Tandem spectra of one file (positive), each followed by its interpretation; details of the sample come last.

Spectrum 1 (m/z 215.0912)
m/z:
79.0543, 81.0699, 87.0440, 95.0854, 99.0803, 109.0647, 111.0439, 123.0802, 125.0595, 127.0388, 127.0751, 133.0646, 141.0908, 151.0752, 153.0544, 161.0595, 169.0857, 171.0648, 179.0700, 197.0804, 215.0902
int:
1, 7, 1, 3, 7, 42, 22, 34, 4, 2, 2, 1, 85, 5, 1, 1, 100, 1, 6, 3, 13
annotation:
-, C6H9+, -, -, C6H11O+, C7H9O+, C6H7O2+, C8H11O+, C7H9O2+, -, -, -, C8H13O2+, C9H11O2+, -, -, C9H13O3+, -, C10H11O3+, -, precursor
Annotation: Ion formula C10H15O5+; adduct and structure open. Retention 57 s.

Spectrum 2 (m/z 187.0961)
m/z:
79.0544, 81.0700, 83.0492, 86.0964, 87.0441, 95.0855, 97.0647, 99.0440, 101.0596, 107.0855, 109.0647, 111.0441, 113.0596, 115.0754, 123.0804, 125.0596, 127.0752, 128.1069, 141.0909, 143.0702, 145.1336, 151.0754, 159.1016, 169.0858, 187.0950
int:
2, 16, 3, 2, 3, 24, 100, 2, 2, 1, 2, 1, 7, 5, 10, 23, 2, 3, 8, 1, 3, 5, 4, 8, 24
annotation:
-, C6H9+, -, -, -, C7H11+, C6H9O+, -, -, -, -, -, C6H9O2+, C6H11O2+, C8H11O+, C7H9O2+, -, -, C8H13O2+, -, -, C9H11O2+, -, C9H13O3+, precursor
Annotation: Ion formula C9H15O4+; adduct and structure open. Retention 49 s.

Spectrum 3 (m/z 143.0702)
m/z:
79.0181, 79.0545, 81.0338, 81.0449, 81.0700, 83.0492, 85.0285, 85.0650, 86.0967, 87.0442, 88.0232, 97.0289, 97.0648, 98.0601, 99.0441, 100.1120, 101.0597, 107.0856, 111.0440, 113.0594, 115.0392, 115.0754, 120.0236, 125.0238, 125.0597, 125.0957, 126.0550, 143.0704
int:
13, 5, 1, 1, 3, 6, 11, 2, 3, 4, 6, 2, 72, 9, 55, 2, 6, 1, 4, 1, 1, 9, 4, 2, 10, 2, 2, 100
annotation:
C5H3O+, C6H7+, -, -, -, C5H7O+, C4H5O2+, -, -, C4H7O2+, -, -, C6H9O+, -, C5H7O2+, -, C5H9O2+, -, C6H7O2+, -, -, C6H11O2+, -, -, C7H9O2+, -, -, precursor
Annotation: Ion formula C7H11O3+; adduct and structure open. Retention 60 s.

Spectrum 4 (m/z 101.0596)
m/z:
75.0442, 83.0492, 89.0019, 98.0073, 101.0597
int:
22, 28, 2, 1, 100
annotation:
C3H7O2+, C5H7O+, -, -, precursor
Annotation: Likely formula C5H8O2 ([M+H]+, ion C5H9O2+). Retention 57 s.
Structure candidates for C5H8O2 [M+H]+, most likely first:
Coffee furanone, CC1OCCC1=O: 0.04
Glutaraldehyde, O=CCCCC=O: 0.04
Isopropenylacetic acid, C=C(C)CC(=O)O: 0.03
something else: 0.89

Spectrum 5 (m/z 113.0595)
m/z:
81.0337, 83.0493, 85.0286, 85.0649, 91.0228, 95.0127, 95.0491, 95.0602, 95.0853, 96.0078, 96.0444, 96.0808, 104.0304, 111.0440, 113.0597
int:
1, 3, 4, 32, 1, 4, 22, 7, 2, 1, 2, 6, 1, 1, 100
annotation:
C5H5O+, C5H7O+, C4H5O2+, C5H9O+, -, -, C6H7O+, -, -, -, -, -, -, -, precursor
Annotation: Likely formula C6H8O2 ([M+H]+, ion C6H9O2+). Retention 50 s.
Structure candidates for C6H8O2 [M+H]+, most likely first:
3-Methyl-1,2-cyclopentanedione, CC1CCC(=O)C1=O: 0.05
4-methyl-2-oxopent-3-enal, CC(C)=CC(=O)C=O: 0.05
2-methylpent-2-enedial, CC(C=O)=CCC=O: 0.03
something else: 0.87

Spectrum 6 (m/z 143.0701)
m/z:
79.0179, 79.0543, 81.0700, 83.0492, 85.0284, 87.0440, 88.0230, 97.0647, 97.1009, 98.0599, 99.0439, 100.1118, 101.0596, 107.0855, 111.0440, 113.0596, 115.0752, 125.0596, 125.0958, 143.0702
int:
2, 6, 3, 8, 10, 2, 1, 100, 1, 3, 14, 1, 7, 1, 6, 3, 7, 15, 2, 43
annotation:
-, C6H7+, -, C5H7O+, C4H5O2+, -, -, C6H9O+, -, -, C5H7O2+, -, C5H9O2+, -, C6H7O2+, -, C6H11O2+, C7H9O2+, -, precursor
Annotation: Ion formula C7H11O3+; adduct and structure open. Retention 47 s.

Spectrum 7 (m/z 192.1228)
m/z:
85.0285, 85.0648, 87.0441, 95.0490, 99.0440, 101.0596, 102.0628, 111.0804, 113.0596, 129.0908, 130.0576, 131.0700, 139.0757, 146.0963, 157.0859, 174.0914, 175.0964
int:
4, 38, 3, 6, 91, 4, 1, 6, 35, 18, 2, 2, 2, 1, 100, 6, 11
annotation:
-, C5H9O+, -, C6H7O+, C5H7O2+, -, -, C7H11O+, C6H9O2+, C7H13O2+, -, -, -, -, C8H13O3+, -, C8H15O4+
Annotation: Ion formula C8H18NO4+; adduct and structure open. Retention 59 s.

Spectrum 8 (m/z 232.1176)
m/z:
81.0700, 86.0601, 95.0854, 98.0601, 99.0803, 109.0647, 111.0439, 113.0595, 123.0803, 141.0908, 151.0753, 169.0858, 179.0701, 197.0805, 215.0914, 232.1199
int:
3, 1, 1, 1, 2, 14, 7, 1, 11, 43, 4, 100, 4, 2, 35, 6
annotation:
-, -, -, -, -, C7H9O+, C6H7O2+, -, C8H11O+, C8H13O2+, -, C9H13O3+, -, -, C10H15O5+, precursor
Annotation: Ion formula C10H18NO5+; adduct and structure open. Retention 56 s.

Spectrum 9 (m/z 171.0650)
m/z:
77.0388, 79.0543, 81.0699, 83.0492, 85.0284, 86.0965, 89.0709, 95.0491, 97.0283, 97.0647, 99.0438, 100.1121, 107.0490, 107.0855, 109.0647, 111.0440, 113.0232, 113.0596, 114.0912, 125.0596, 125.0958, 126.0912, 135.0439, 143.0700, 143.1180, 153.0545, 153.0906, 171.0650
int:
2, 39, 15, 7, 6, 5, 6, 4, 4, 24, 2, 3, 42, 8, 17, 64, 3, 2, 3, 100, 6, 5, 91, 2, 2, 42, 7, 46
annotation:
-, C6H7+, C6H9+, C5H7O+, C4H5O2+, -, -, C6H7O+, -, C6H9O+, -, -, C7H7O+, -, C7H9O+, C6H7O2+, -, C6H9O2+, -, C7H9O2+, -, -, C8H7O2+, -, -, C8H9O3+, -, precursor
Annotation: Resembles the [M+H]+ spectrum of Hydroxyphenyllactic acid (O=C(O)C(O)Cc1ccc(O)cc1, m/z 183.0652); the precursor differs by -C. Likely C8H10O4, observed as [M+H]+. The link is tentative. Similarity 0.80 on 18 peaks. Retention 58 s.

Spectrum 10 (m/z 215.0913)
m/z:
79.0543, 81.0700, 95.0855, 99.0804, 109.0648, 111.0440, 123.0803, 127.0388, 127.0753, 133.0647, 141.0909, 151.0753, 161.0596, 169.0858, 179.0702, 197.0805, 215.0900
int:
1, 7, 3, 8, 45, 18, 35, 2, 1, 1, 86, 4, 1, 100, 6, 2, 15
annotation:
-, C6H9+, -, C6H11O+, C7H9O+, C6H7O2+, C8H11O+, -, -, -, C8H13O2+, C9H11O2+, -, C9H13O3+, C10H11O3+, -, precursor
Annotation: Ion formula C10H15O5+; adduct and structure open. Retention 50 s.

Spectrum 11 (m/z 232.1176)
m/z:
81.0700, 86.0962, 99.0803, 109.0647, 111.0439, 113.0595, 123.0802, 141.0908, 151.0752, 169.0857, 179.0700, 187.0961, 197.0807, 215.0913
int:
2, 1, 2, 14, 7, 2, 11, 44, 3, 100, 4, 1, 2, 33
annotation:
-, -, -, C7H9O+, C6H7O2+, -, C8H11O+, C8H13O2+, -, C9H13O3+, -, -, -, C10H15O5+
Annotation: Ion formula C10H18NO5+; adduct and structure open. Retention 47 s.

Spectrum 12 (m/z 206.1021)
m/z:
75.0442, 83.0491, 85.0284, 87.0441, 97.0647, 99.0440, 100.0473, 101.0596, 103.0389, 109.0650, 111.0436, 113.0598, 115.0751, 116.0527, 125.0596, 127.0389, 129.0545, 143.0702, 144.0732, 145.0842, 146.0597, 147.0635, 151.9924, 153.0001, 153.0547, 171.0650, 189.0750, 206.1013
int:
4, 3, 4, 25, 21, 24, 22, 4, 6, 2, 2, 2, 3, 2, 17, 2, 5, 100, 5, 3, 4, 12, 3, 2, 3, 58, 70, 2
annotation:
C3H7O2+, -, C4H5O2+, C4H7O2+, C6H9O+, C5H7O2+, -, -, C4H7O3+, -, -, -, -, -, C7H9O2+, -, C6H9O3+, C7H11O3+, -, -, -, -, -, -, -, C8H11O4+, C8H13O5+, precursor
Annotation: Likely formula C8H12O5 ([M+NH4]+, ion C8H16NO5+). Retention 57 s.

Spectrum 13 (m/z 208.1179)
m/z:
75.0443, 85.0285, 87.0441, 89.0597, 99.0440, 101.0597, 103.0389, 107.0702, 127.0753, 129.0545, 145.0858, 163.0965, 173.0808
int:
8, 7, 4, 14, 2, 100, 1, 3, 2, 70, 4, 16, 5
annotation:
C3H7O2+, C4H5O2+, -, C4H9O2+, -, C5H9O2+, -, -, -, C6H9O3+, C7H13O3+, C7H15O4+, C8H13O4+
Annotation: Ion formula C8H18NO5+; adduct and structure open. Retention 61 s.

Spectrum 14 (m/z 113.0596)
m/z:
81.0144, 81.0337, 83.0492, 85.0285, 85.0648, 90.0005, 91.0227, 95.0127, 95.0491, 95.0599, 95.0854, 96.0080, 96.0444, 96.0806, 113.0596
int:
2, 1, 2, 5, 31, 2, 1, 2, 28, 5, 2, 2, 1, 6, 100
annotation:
-, -, C5H7O+, C4H5O2+, C5H9O+, -, -, -, C6H7O+, -, -, -, -, -, precursor
Annotation: Likely formula C6H8O2 ([M+H]+, ion C6H9O2+). Retention 56 s.
Structure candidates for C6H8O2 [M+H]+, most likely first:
3-Methyl-1,2-cyclopentanedione, CC1CCC(=O)C1=O: 0.05
4-methyl-2-oxopent-3-enal, CC(C)=CC(=O)C=O: 0.05
2-methylpent-2-enedial, CC(C=O)=CCC=O: 0.03
something else: 0.87

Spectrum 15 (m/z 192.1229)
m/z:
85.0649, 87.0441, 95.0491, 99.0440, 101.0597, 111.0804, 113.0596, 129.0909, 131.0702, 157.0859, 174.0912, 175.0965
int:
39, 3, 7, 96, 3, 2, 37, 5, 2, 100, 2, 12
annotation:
C5H9O+, -, C6H7O+, C5H7O2+, -, -, C6H9O2+, C7H13O2+, -, C8H13O3+, -, C8H15O4+
Annotation: Ion formula C8H18NO4+; adduct and structure open. Retention 53 s.

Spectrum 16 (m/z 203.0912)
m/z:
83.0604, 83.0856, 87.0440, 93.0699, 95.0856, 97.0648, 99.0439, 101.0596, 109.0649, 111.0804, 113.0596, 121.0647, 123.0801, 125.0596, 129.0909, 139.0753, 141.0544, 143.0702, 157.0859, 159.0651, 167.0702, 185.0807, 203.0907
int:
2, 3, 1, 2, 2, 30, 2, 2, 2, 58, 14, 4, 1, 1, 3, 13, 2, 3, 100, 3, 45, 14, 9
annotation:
-, -, -, -, -, C6H9O+, -, -, -, C7H11O+, C6H9O2+, -, -, -, -, C8H11O2+, -, -, C8H13O3+, -, C9H11O3+, C9H13O4+, precursor
Annotation: Likely formula C9H14O5 ([M+H]+, ion C9H15O5+). Retention 61 s.

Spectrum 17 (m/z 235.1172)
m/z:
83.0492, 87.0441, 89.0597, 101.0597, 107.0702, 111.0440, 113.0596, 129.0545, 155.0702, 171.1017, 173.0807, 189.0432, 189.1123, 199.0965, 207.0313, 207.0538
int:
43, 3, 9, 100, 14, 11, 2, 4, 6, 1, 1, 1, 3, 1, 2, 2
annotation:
C5H7O+, -, C4H9O2+, C5H9O2+, C4H11O3+, C6H7O2+, -, -, C8H11O3+, -, -, -, -, -, -, -
Annotation: Likely formula C10H18O6 ([M+H]+, ion C10H19O6+). Retention 48 s.
Structure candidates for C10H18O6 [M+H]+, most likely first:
6-[2-(2-hydroxyethoxy)ethoxy]-6-oxohexanoic acid, O=C(O)CCCCC(=O)OCCOCCO: 0.18
something else: 0.82

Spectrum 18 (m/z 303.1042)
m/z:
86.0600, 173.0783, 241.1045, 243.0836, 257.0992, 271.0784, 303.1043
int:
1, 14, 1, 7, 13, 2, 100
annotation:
-, C6H14NaO4+, C10H18NaO5+, C9H16NaO6+, C10H18NaO6+, C10H16NaO7+, precursor
Annotation: Likely formula C11H20O8 ([M+Na]+, ion C11H20NaO8+). Retention 54 s.

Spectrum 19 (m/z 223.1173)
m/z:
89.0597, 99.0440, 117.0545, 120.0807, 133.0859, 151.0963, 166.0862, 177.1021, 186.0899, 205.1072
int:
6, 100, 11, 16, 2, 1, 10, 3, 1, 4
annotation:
C4H9O2+, C5H7O2+, C5H9O3+, -, -, -, -, -, -, C9H17O5+
Annotation: The ion is best explained as C9H19O6+. Retention 49 s.

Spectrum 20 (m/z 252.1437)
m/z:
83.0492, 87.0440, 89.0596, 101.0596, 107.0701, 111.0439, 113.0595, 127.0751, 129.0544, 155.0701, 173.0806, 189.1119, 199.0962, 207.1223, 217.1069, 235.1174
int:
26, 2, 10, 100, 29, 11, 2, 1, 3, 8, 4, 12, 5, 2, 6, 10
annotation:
C5H7O+, -, C4H9O2+, C5H9O2+, C4H11O3+, C6H7O2+, -, -, -, C8H11O3+, C8H13O4+, C9H17O4+, C10H15O4+, -, C10H17O5+, C10H19O6+
Annotation: Ion formula C10H22NO6+; adduct and structure open. Retention 46 s.

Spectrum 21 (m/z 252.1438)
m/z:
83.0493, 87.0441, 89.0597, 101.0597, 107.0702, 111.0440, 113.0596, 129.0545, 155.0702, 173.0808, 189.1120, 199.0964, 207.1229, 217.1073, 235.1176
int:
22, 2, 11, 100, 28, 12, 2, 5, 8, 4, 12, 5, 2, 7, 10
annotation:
C5H7O+, -, C4H9O2+, C5H9O2+, C4H11O3+, C6H7O2+, -, C6H9O3+, C8H11O3+, C8H13O4+, C9H17O4+, C10H15O4+, -, C10H17O5+, C10H19O6+
Annotation: Ion formula C10H22NO6+; adduct and structure open. Retention 52 s.

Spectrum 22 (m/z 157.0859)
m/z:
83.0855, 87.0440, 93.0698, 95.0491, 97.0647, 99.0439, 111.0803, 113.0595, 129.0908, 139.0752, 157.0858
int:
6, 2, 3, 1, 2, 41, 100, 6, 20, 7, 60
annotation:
C6H11+, -, -, -, -, C5H7O2+, C7H11O+, C6H9O2+, C7H13O2+, C8H11O2+, precursor
Annotation: Ion formula C8H13O3+; adduct and structure open. Retention 59 s.

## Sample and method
Sample origin: Homo sapiens
MS platform: Q Exactive
Sample metadata: method: C18 reverse phase, ESI positive, Q Exactive; extract: methanol-water (1:1); material: tooth powder; clinical group: no disease reported
Dataset: phase2 1000 teeth
